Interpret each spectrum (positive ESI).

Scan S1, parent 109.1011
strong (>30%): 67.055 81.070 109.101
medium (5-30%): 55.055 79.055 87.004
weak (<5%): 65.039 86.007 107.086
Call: Peaks explained: 81.070 C6H9+, 67.055 C5H7+. Ion formula C8H13+; adduct and structure open. It comes off at 268 s.

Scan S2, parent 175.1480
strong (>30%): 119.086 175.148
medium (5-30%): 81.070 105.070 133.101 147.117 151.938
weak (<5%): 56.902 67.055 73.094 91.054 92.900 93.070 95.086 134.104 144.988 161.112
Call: Ion formula C13H19+; adduct and structure open. It comes off at 304 s.

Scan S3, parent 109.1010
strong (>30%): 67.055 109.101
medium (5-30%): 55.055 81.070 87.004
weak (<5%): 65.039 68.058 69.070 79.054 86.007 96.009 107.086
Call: Ion formula C8H13+; adduct and structure open. It comes off at 320 s.

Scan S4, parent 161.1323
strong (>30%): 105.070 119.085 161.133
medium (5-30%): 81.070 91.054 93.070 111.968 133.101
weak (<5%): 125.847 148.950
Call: Ion formula C12H17+; adduct and structure open. It comes off at 329 s.

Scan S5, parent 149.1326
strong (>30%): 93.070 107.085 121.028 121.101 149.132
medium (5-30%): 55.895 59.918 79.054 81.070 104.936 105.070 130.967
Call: Ion formula C11H17+; adduct and structure open. It comes off at 339 s.

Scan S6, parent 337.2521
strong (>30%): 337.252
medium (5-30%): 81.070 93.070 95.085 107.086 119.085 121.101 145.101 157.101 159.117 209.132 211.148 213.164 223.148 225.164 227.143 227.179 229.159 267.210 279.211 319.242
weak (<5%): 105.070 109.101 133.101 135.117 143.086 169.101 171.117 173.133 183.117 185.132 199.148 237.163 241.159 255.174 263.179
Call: Ion formula C24H33O+; adduct and structure open. It comes off at 347 s.

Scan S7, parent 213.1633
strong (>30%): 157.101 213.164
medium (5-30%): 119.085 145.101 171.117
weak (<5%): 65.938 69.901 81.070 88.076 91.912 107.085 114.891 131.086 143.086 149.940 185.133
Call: Peaks explained: 185.133 C14H17+, 171.117 C13H15+, 157.101 C12H13+, 145.101 C11H13+, 143.086 C11H11+, 119.085 C9H11+. Ion formula C16H21+; adduct and structure open. May be an in-source fragment. It comes off at 347 s.

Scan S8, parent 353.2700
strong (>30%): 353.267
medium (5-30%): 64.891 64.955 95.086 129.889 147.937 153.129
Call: Unknown. It comes off at 360 s.

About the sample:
Organism: Mus musculus
Acquired on: Q Exactive
Treatment: vehicle (borate-buffered saline)
Latitude and longitude as deposited: 40.10 N, 107.25 W
Strain: C57BL/6N
Material: feces
Social defeat: SD
Method: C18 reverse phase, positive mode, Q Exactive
Setting: chronic disruption of rhythms
Time: day 62
Data set: ONR Primary - Stool
Repository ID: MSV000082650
